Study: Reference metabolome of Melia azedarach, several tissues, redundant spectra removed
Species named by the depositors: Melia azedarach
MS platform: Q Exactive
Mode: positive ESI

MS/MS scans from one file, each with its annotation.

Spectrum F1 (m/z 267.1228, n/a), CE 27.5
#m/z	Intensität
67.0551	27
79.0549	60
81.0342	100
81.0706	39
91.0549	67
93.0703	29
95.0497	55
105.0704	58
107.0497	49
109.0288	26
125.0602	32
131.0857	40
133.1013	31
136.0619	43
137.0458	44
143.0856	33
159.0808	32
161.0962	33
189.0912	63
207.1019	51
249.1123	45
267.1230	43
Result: Composition C14H19O5+; not identified further.
Fragment ions: 267.1230 precursor; 249.1123 C14H17O4+ (loss of H2O); 207.1019 C12H15O3+ (loss of C2H4O2); 189.0912 C12H13O2+ (loss of C2H6O3); 161.0962 C11H13O+; 159.0808 C11H11O+; 143.0856 C11H11+; 137.0458 C4H9O5+; 133.1013 C10H13+; 131.0857 C10H11+; 125.0602 C7H9O2+; 109.0288 C6H5O2+; 107.0497 C7H7O+; 105.0704 C8H9+; 95.0497 C6H7O+; 93.0703 C7H9+; 91.0549 C7H7+; 81.0706 C6H9+; 81.0342 C5H5O+; 79.0549 C6H7+; 67.0551 C5H7+

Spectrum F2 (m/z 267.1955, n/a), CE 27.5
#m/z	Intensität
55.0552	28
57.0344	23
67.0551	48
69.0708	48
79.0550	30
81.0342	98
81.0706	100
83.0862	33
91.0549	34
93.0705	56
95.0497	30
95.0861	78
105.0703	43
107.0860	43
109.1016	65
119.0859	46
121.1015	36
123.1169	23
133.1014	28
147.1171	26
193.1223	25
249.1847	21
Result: Composition C16H27O3+; not identified further.
Fragment ions: 249.1847 C16H25O2+ (loss of H2O); 193.1223 C12H17O2+ (loss of C4H10O); 147.1171 C11H15+; 133.1014 C10H13+; 123.1169 C9H15+; 121.1015 C9H13+; 119.0859 C9H11+; 109.1016 C8H13+; 107.0860 C8H11+; 105.0703 C8H9+; 95.0861 C7H11+; 95.0497 C6H7O+; 93.0705 C7H9+; 91.0549 C7H7+; 83.0862 C6H11+; 81.0706 C6H9+; 81.0342 C5H5O+; 79.0550 C6H7+; 69.0708 C5H9+; 67.0551 C5H7+; 57.0344 C3H5O+; 55.0552 C4H7+

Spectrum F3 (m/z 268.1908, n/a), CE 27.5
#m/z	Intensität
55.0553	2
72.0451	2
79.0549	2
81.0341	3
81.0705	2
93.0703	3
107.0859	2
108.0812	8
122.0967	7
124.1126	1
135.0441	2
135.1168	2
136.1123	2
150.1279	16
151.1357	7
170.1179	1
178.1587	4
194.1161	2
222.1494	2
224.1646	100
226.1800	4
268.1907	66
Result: Composition C15H26NO3+; not identified further.
Fragment ions: 268.1907 precursor; 226.1800 C13H24NO2+ (loss of C2H2O); 224.1646 C13H22NO2+ (loss of C2H4O); 150.1279 C10H16N+; 122.0967 C8H12N+; 108.0812 C7H10N+

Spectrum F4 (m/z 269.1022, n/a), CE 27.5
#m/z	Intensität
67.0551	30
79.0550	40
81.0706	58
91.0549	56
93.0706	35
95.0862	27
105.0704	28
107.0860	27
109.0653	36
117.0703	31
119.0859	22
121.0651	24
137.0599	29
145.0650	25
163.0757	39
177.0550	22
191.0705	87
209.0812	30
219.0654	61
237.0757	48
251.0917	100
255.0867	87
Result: C13H17O6+; most likely C13H16O6 as [M+H]+. No structure assigned.
Fragment ions: 255.0867 C12H15O6+ (loss of CH2); 251.0917 C13H15O5+ (loss of H2O); 237.0757 C12H13O5+ (loss of CH4O); 219.0654 C12H11O4+ (loss of CH6O2); 209.0812 C11H13O4+ (loss of C2H4O2); 191.0705 C11H11O3+ (loss of C2H6O3); 177.0550 C10H9O3+ (loss of C3H8O3); 163.0757 C10H11O2+; 145.0650 C10H9O+; 137.0599 C8H9O2+; 121.0651 C8H9O+; 119.0859 C9H11+; 117.0703 C9H9+; 109.0653 C7H9O+; 107.0860 C8H11+; 105.0704 C8H9+; 95.0862 C7H11+; 93.0706 C7H9+; 91.0549 C7H7+; 81.0706 C6H9+; 79.0550 C6H7+; 67.0551 C5H7+

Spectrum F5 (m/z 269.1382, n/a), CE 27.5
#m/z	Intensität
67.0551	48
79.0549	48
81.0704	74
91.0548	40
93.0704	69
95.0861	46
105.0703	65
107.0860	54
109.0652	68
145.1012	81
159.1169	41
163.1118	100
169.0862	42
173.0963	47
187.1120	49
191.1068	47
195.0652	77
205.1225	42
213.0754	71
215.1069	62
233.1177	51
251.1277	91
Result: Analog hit: Dihydroartemisinin | CC1CCC2C(C)C(O)OC3OC4(C)CCC1C32OO4 | [M+H-H2O]+ | delta +1.9793 | +O -CH2. Ion formula C14H21O5+. The link is tentative.
Fragment ions: 251.1277 C14H19O4+ (loss of H2O); 233.1177 C14H17O3+ (loss of 2 H2O); 215.1069 C14H15O2+ (loss of 3 H2O); 205.1225 C13H17O2+ (loss of CH2O2 + H2O); 191.1068 C12H15O2+ (loss of C2H6O3); 187.1120 C13H15O+ (loss of CH6O4); 173.0963 C12H13O+ (loss of C2H8O4); 163.1118 C11H15O+; 145.1012 C11H13+; 109.0652 C7H9O+; 107.0860 C8H11+; 105.0703 C8H9+; 95.0861 C7H11+; 93.0704 C7H9+; 91.0548 C7H7+; 81.0704 C6H9+; 79.0549 C6H7+; 67.0551 C5H7+

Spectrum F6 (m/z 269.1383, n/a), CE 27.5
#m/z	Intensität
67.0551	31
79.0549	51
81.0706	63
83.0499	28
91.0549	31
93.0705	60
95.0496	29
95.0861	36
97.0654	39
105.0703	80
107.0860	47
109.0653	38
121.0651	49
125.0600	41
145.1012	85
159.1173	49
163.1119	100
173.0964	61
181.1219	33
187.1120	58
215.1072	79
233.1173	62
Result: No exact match. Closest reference: Dihydroartemisinin, CC1CCC2C(C)C(O)OC3OC4(C)CCC1C32OO4 ([M+H-H2O]+ 267.1591), shifted by +1.9793 (+O -CH2). Ion formula C14H21O5+. The link is tentative.
Fragment ions: 233.1173 C14H17O3+ (loss of 2 H2O); 215.1072 C14H15O2+ (loss of 3 H2O); 187.1120 C13H15O+ (loss of CH6O4); 173.0964 C12H13O+ (loss of C2H8O4); 163.1119 C11H15O+; 145.1012 C11H13+; 125.0600 C7H9O2+; 121.0651 C8H9O+; 109.0653 C7H9O+; 107.0860 C8H11+; 105.0703 C8H9+; 97.0654 C6H9O+; 95.0861 C7H11+; 95.0496 C6H7O+; 93.0705 C7H9+; 91.0549 C7H7+; 83.0499 C5H7O+; 81.0706 C6H9+; 79.0549 C6H7+; 67.0551 C5H7+

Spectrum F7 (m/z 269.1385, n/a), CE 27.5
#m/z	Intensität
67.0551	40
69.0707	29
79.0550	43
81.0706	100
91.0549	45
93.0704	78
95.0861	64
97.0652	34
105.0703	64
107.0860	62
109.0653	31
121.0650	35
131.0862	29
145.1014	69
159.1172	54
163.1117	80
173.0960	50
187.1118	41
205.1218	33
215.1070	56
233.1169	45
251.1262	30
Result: C14H21O5+; most likely C14H20O5 as [M+H]+. No structure assigned.
Fragment ions: 233.1169 C14H17O3+ (loss of 2 H2O); 215.1070 C14H15O2+ (loss of 3 H2O); 187.1118 C13H15O+ (loss of CH6O4); 173.0960 C12H13O+ (loss of C2H8O4); 163.1117 C11H15O+; 159.1172 C12H15+; 145.1014 C11H13+; 131.0862 C10H11+; 121.0650 C8H9O+; 109.0653 C7H9O+; 107.0860 C8H11+; 105.0703 C8H9+; 97.0652 C6H9O+; 95.0861 C7H11+; 93.0704 C7H9+; 91.0549 C7H7+; 81.0706 C6H9+; 79.0550 C6H7+; 69.0707 C5H9+; 67.0551 C5H7+

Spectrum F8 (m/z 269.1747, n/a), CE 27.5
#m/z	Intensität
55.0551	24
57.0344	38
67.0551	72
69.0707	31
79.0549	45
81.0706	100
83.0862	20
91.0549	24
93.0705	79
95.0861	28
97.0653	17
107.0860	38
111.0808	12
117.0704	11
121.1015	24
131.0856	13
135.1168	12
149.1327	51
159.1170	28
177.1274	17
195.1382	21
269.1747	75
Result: Composition C15H25O4+; not identified further.
Fragment ions: 269.1747 precursor; 195.1382 C12H19O2+ (loss of C3H6O2); 177.1274 C12H17O+ (loss of C3H8O3); 159.1170 C12H15+; 149.1327 C11H17+; 135.1168 C10H15+; 131.0856 C10H11+; 121.1015 C9H13+; 117.0704 C9H9+; 111.0808 C7H11O+; 107.0860 C8H11+; 97.0653 C6H9O+; 95.0861 C7H11+; 93.0705 C7H9+; 91.0549 C7H7+; 83.0862 C6H11+; 81.0706 C6H9+; 79.0549 C6H7+; 69.0707 C5H9+; 67.0551 C5H7+; 57.0344 C3H5O+; 55.0551 C4H7+

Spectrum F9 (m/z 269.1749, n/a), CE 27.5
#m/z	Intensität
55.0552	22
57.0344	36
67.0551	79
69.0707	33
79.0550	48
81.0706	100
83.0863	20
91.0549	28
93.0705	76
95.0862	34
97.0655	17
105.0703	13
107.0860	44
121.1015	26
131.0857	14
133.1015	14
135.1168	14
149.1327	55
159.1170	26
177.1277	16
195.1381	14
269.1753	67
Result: Composition C15H25O4+; not identified further.
Fragment ions: 269.1753 precursor; 195.1381 C12H19O2+ (loss of C3H6O2); 177.1277 C12H17O+ (loss of C3H8O3); 159.1170 C12H15+; 149.1327 C11H17+; 135.1168 C10H15+; 133.1015 C10H13+; 131.0857 C10H11+; 121.1015 C9H13+; 107.0860 C8H11+; 105.0703 C8H9+; 97.0655 C6H9O+; 95.0862 C7H11+; 93.0705 C7H9+; 91.0549 C7H7+; 83.0863 C6H11+; 81.0706 C6H9+; 79.0550 C6H7+; 69.0707 C5H9+; 67.0551 C5H7+; 57.0344 C3H5O+; 55.0552 C4H7+

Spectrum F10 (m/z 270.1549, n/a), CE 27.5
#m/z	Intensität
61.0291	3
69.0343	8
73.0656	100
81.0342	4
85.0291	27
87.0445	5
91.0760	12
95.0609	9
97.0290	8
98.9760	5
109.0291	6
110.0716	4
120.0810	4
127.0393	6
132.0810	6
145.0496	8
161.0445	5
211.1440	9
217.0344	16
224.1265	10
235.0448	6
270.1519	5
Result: C10H24NO7+; most likely C10H20O7 as [M+NH4]+. No structure assigned.
Fragment ions: 145.0496 C6H9O4+; 127.0393 C6H7O3+; 109.0291 C6H5O2+; 97.0290 C5H5O2+; 91.0760 C4H11O2+; 87.0445 C4H7O2+; 85.0291 C4H5O2+; 73.0656 C4H9O+; 69.0343 C4H5O+

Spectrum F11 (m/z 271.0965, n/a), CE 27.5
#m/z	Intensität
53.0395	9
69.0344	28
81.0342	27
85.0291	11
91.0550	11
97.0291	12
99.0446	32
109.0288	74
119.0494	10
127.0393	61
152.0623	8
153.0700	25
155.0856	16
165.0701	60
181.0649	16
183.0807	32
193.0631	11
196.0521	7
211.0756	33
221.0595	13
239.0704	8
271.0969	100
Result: C16H15O4+; most likely C16H14O4 as [M+H]+. No structure assigned.
Ranked candidates for C16H14O4 [M+H]+: COc1cc(C=Cc2ccc(O)c(C=O)c2)ccc1O: 0.09; COc1cc(C=Cc2ccc(O)cc2)cc(C=O)c1O (in silico): 0.04; none of these: 0.87
Fragment ions: 271.0969 precursor; 239.0704 C15H11O3+ (loss of CH4O); 221.0595 C15H9O2+ (loss of CH6O2); 211.0756 C14H11O2+ (loss of C2H4O2); 183.0807 C13H11O+ (loss of C3H4O3); 181.0649 C13H9O+ (loss of C3H6O3); 165.0701 C13H9+; 155.0856 C12H11+; 153.0700 C12H9+; 152.0623 C12H8+•; 127.0393 C6H7O3+; 119.0494 C8H7O+; 109.0288 C6H5O2+; 99.0446 C5H7O2+; 97.0291 C5H5O2+; 91.0550 C7H7+; 85.0291 C4H5O2+; 81.0342 C5H5O+; 69.0344 C4H5O+; 53.0395 C4H5+

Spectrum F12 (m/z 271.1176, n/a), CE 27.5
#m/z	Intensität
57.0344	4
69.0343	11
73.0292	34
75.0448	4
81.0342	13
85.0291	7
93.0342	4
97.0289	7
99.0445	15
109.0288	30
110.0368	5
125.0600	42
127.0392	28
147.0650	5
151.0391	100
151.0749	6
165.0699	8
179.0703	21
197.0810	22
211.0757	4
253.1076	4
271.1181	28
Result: C13H19O6+; most likely C13H18O6 as [M+H]+. No structure assigned.
Ranked candidates for C13H18O6 [M+H]+: COc1cc(C(=O)CCOCC(O)CO)ccc1O (in silico): 0.18; none of these: 0.82
Fragment ions: 271.1181 precursor; 253.1076 C13H17O5+ (loss of H2O); 197.0810 C10H13O4+ (loss of C3H6O2); 179.0703 C10H11O3+ (loss of C3H8O3); 151.0749 C9H11O2+; 151.0391 C8H7O3+; 147.0650 C6H11O4+; 127.0392 C6H7O3+; 125.0600 C7H9O2+; 109.0288 C6H5O2+; 99.0445 C5H7O2+; 97.0289 C5H5O2+; 93.0342 C6H5O+; 85.0291 C4H5O2+; 81.0342 C5H5O+; 75.0448 C3H7O2+; 73.0292 C3H5O2+; 69.0343 C4H5O+; 57.0344 C3H5O+

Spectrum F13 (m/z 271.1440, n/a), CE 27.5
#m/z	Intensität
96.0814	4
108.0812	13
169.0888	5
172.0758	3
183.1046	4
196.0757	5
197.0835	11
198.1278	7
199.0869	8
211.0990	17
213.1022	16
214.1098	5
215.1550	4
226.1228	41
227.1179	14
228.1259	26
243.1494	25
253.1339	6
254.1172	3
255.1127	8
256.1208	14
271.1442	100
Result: C16H19N2O2+; most likely C16H18N2O2 as [M+H]+. No structure assigned.
Fragment ions: 271.1442 precursor; 256.1208 C15H16N2O2+•; 255.1127 C15H15N2O2+ (loss of CH4); 253.1339 C16H17N2O+ (loss of H2O); 243.1494 C15H19N2O+ (loss of CO); 228.1259 C14H16N2O+•; 227.1179 C14H15N2O+ (loss of C2H4O); 226.1228 C15H16NO+ (loss of CH3NO); 215.1550 C14H19N2+ (loss of C2O2); 214.1098 C13H14N2O+•; 213.1022 C13H13N2O+ (loss of C3H6O); 211.0990 C14H13NO+•; 199.0869 C12H11N2O+ (loss of C4H8O); 198.1278 C14H16N+ (loss of C2H3NO2); 197.0835 C13H11NO+•; 196.0757 C13H10NO+ (loss of C3H9NO); 172.0758 C11H10NO+ (loss of C5H9NO); 169.0888 C12H11N+•; 108.0812 C7H10N+; 96.0814 C6H10N+

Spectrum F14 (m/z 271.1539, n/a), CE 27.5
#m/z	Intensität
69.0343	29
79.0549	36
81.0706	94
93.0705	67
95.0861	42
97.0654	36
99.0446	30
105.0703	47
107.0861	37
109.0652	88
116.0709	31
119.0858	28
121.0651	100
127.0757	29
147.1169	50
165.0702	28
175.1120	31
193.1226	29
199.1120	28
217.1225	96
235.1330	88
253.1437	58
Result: Composition C14H23O5+; not identified further.
Fragment ions: 253.1437 C14H21O4+ (loss of H2O); 235.1330 C14H19O3+ (loss of 2 H2O); 217.1225 C14H17O2+ (loss of 3 H2O); 199.1120 C14H15O+ (loss of H8O4); 193.1226 C12H17O2+ (loss of C2H6O3); 175.1120 C12H15O+ (loss of C2H8O4); 147.1169 C11H15+; 127.0757 C7H11O2+; 121.0651 C8H9O+; 119.0858 C9H11+; 109.0652 C7H9O+; 107.0861 C8H11+; 105.0703 C8H9+; 99.0446 C5H7O2+; 97.0654 C6H9O+; 95.0861 C7H11+; 93.0705 C7H9+; 81.0706 C6H9+; 79.0549 C6H7+; 69.0343 C4H5O+

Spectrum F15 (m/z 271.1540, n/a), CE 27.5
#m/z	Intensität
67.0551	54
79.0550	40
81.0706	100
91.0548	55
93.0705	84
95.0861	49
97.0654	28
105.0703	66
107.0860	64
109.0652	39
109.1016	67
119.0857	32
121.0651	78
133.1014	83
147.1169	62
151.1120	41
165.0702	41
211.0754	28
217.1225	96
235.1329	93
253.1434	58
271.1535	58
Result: Composition C14H23O5+; not identified further.
Fragment ions: 271.1535 precursor; 253.1434 C14H21O4+ (loss of H2O); 235.1329 C14H19O3+ (loss of 2 H2O); 217.1225 C14H17O2+ (loss of 3 H2O); 151.1120 C10H15O+; 147.1169 C11H15+; 133.1014 C10H13+; 121.0651 C8H9O+; 119.0857 C9H11+; 109.1016 C8H13+; 109.0652 C7H9O+; 107.0860 C8H11+; 105.0703 C8H9+; 97.0654 C6H9O+; 95.0861 C7H11+; 93.0705 C7H9+; 91.0548 C7H7+; 81.0706 C6H9+; 79.0550 C6H7+; 67.0551 C5H7+

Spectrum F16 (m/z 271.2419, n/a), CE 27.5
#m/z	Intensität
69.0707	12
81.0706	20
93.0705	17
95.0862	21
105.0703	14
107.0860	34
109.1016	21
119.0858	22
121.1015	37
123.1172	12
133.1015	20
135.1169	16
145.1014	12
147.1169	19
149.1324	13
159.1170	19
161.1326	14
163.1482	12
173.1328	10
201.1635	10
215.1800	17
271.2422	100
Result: Composition C20H31+; not identified further.
Fragment ions: 271.2422 precursor; 215.1800 C16H23+ (loss of C4H8); 201.1635 C15H21+ (loss of C5H10); 173.1328 C13H17+ (loss of C7H14); 163.1482 C12H19+; 161.1326 C12H17+; 159.1170 C12H15+; 149.1324 C11H17+; 147.1169 C11H15+; 145.1014 C11H13+; 135.1169 C10H15+; 133.1015 C10H13+; 123.1172 C9H15+; 121.1015 C9H13+; 119.0858 C9H11+; 109.1016 C8H13+; 107.0860 C8H11+; 105.0703 C8H9+; 95.0862 C7H11+; 93.0705 C7H9+; 81.0706 C6H9+; 69.0707 C5H9+

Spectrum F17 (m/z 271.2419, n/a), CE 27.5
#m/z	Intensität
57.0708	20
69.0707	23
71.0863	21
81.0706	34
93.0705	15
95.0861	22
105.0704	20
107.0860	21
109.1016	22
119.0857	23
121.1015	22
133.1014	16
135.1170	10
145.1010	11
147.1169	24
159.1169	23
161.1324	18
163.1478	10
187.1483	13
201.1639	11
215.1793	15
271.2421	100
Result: Composition C20H31+; not identified further.
Fragment ions: 271.2421 precursor; 215.1793 C16H23+ (loss of C4H8); 201.1639 C15H21+ (loss of C5H10); 187.1483 C14H19+ (loss of C6H12); 163.1478 C12H19+; 161.1324 C12H17+; 159.1169 C12H15+; 147.1169 C11H15+; 145.1010 C11H13+; 135.1170 C10H15+; 133.1014 C10H13+; 121.1015 C9H13+; 119.0857 C9H11+; 109.1016 C8H13+; 107.0860 C8H11+; 105.0704 C8H9+; 95.0861 C7H11+; 93.0705 C7H9+; 81.0706 C6H9+; 71.0863 C5H11+; 69.0707 C5H9+; 57.0708 C4H9+

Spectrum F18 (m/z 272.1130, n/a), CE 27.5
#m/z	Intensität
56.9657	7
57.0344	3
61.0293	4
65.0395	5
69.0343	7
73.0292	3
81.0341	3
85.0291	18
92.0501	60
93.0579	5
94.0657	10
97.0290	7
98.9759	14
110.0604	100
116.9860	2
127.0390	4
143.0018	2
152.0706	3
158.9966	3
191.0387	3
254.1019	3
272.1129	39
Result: C12H18NO6+; most likely C12H17NO6 as [M+H]+. No structure assigned.
Fragment ions: 272.1129 precursor; 110.0604 C6H8NO+; 97.0290 C5H5O2+; 94.0657 C6H8N+; 92.0501 C6H6N+; 85.0291 C4H5O2+; 69.0343 C4H5O+; 65.0395 C5H5+

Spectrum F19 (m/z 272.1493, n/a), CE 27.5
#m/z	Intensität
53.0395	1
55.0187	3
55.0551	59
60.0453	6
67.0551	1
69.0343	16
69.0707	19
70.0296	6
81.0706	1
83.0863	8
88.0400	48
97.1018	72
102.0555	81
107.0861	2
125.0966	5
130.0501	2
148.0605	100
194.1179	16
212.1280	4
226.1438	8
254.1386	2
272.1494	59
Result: Composition C13H22NO5+; not identified further. Likely class: Carboxylic acids and derivatives.
Fragment ions: 272.1494 precursor; 226.1438 C12H20NO3+ (loss of CH2O2); 194.1179 C11H16NO2+ (loss of C2H6O3); 148.0605 C5H10NO4+; 125.0966 C8H13O+; 102.0555 C4H8NO2+; 97.1018 C7H13+; 88.0400 C3H6NO2+; 83.0863 C6H11+; 70.0296 C3H4NO+; 69.0707 C5H9+; 69.0343 C4H5O+; 60.0453 C2H6NO+; 55.0551 C4H7+

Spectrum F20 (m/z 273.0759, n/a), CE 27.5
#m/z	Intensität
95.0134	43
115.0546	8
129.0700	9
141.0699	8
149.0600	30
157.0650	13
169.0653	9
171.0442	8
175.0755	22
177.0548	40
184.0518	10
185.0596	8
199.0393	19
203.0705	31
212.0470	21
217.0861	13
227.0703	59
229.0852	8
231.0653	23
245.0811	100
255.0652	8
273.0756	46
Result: Composition C15H13O5+; not identified further.
Fragment ions: 273.0756 precursor; 255.0652 C15H11O4+ (loss of H2O); 245.0811 C14H13O4+ (loss of CO); 231.0653 C13H11O4+ (loss of C2H2O); 227.0703 C14H11O3+ (loss of CH2O2); 217.0861 C13H13O3+ (loss of C2O2); 212.0470 C13H8O3+•; 203.0705 C12H11O3+ (loss of C3H2O2); 199.0393 C12H7O3+ (loss of C3H6O2); 185.0596 C12H9O2+ (loss of C3H4O3); 184.0518 C12H8O2+•; 177.0548 C10H9O3+ (loss of C5H4O2); 175.0755 C11H11O2+ (loss of C4H2O3); 171.0442 C11H7O2+; 169.0653 C12H9O+; 157.0650 C11H9O+; 149.0600 C9H9O2+; 141.0699 C11H9+; 129.0700 C10H9+; 115.0546 C9H7+; 95.0134 C5H3O2+

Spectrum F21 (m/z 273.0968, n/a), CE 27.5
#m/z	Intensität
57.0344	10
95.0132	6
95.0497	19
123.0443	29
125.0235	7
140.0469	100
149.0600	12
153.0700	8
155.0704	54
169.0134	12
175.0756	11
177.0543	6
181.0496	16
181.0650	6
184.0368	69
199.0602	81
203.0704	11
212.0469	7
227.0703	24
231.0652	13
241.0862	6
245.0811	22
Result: C12H17O7+; most likely C12H16O7 as [M+H]+. No structure assigned. Likely class: Benzene and substituted derivatives.
Ranked candidates for C12H16O7 [M+H]+: COc1cc(C(=O)O)cc(OC)c1OCC(O)CO (in silico): 0.13; 2,3-dihydroxypropyl 4-hydroxy-3,5-dimethoxybenzoate, COc1cc(C(=O)OCC(O)CO)cc(OC)c1O: 0.10; COc1cc(C(=O)OC(CO)CO)cc(OC)c1O: 0.10; COc1cc(C(=O)O)cc(OC)c1OC(CO)CO (in silico): 0.03; none of these: 0.64
Fragment ions: 199.0602 C9H11O5+ (loss of C3H6O2); 184.0368 C8H8O5+•; 181.0496 C9H9O4+ (loss of C3H8O3); 177.0543 C10H9O3+ (loss of C2H8O4); 175.0756 C11H11O2+ (loss of CH6O5); 169.0134 C7H5O5+; 155.0704 C8H11O3+; 149.0600 C9H9O2+; 140.0469 C7H8O3+•; 125.0235 C6H5O3+; 123.0443 C7H7O2+; 95.0497 C6H7O+; 95.0132 C5H3O2+; 57.0344 C3H5O+

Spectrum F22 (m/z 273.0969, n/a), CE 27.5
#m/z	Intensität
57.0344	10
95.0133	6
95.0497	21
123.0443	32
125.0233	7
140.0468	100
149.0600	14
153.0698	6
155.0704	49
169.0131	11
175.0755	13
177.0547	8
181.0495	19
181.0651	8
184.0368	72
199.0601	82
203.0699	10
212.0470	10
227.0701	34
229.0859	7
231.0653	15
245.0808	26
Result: C12H17O7+; most likely C12H16O7 as [M+H]+. No structure assigned.
Ranked candidates for C12H16O7 [M+H]+: COc1cc(C(=O)O)cc(OC)c1OCC(O)CO (in silico): 0.13; 2,3-dihydroxypropyl 4-hydroxy-3,5-dimethoxybenzoate, COc1cc(C(=O)OCC(O)CO)cc(OC)c1O: 0.10; COc1cc(C(=O)OC(CO)CO)cc(OC)c1O: 0.10; COc1cc(C(=O)O)cc(OC)c1OC(CO)CO (in silico): 0.03; none of these: 0.64
Fragment ions: 199.0601 C9H11O5+ (loss of C3H6O2); 184.0368 C8H8O5+•; 181.0495 C9H9O4+ (loss of C3H8O3); 177.0547 C10H9O3+ (loss of C2H8O4); 175.0755 C11H11O2+ (loss of CH6O5); 169.0131 C7H5O5+; 155.0704 C8H11O3+; 149.0600 C9H9O2+; 140.0468 C7H8O3+•; 125.0233 C6H5O3+; 123.0443 C7H7O2+; 95.0497 C6H7O+; 95.0133 C5H3O2+; 57.0344 C3H5O+

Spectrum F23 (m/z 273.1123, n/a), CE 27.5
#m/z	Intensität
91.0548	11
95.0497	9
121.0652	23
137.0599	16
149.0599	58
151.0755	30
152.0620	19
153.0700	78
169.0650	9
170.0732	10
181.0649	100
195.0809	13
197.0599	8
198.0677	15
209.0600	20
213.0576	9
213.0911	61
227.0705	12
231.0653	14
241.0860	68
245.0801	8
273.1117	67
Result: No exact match. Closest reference: Rhapontigenin, COc1ccc(C=Cc2cc(O)cc(O)c2)cc1O ([M+H]+ 259.0965), shifted by +14.0157 (+CH2). That gives C16H16O4 ([M+H]+). The formula is firmer than the structure.
Fragment ions: 273.1117 precursor; 241.0860 C15H13O3+ (loss of CH4O); 227.0705 C14H11O3+ (loss of C2H6O); 213.0911 C14H13O2+ (loss of C2H4O2); 209.0600 C14H9O2+ (loss of C2H8O2); 198.0677 C13H10O2+•; 197.0599 C13H9O2+ (loss of C3H8O2); 195.0809 C14H11O+ (loss of C2H6O3); 181.0649 C13H9O+ (loss of C3H8O3); 153.0700 C12H9+; 152.0620 C12H8+•; 151.0755 C9H11O2+; 149.0599 C9H9O2+; 137.0599 C8H9O2+; 121.0652 C8H9O+; 95.0497 C6H7O+; 91.0548 C7H7+

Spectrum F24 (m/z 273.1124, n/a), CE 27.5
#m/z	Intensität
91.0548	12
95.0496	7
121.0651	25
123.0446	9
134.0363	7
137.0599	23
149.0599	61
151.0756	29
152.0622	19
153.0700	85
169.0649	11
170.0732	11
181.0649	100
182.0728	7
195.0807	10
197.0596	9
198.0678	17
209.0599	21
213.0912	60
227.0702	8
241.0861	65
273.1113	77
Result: Level 3: related to the [M+H]+ ion of Rhapontigenin, COc1ccc(C=Cc2cc(O)cc(O)c2)cc1O, with +CH2 (+14.0157 Da). Ion C16H17O4+, neutral C16H16O4. The link is tentative.
Fragment ions: 273.1113 precursor; 241.0861 C15H13O3+ (loss of CH4O); 227.0702 C14H11O3+ (loss of C2H6O); 213.0912 C14H13O2+ (loss of C2H4O2); 209.0599 C14H9O2+ (loss of C2H8O2); 198.0678 C13H10O2+•; 197.0596 C13H9O2+ (loss of C3H8O2); 195.0807 C14H11O+ (loss of C2H6O3); 181.0649 C13H9O+ (loss of C3H8O3); 153.0700 C12H9+; 152.0622 C12H8+•; 151.0756 C9H11O2+; 149.0599 C9H9O2+; 137.0599 C8H9O2+; 123.0446 C7H7O2+; 121.0651 C8H9O+; 95.0496 C6H7O+; 91.0548 C7H7+

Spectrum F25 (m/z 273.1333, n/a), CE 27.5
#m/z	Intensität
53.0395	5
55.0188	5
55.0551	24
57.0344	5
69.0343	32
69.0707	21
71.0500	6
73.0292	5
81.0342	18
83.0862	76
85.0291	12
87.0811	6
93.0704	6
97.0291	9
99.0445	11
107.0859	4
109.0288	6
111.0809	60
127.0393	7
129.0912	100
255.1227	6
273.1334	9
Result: Composition C13H21O6+; not identified further.
Fragment ions: 273.1334 precursor; 255.1227 C13H19O5+ (loss of H2O); 129.0912 C7H13O2+; 127.0393 C6H7O3+; 111.0809 C7H11O+; 109.0288 C6H5O2+; 99.0445 C5H7O2+; 97.0291 C5H5O2+; 93.0704 C7H9+; 87.0811 C5H11O+; 85.0291 C4H5O2+; 83.0862 C6H11+; 81.0342 C5H5O+; 73.0292 C3H5O2+; 71.0500 C4H7O+; 69.0707 C5H9+; 69.0343 C4H5O+; 57.0344 C3H5O+; 55.0551 C4H7+; 55.0188 C3H3O+; 53.0395 C4H5+
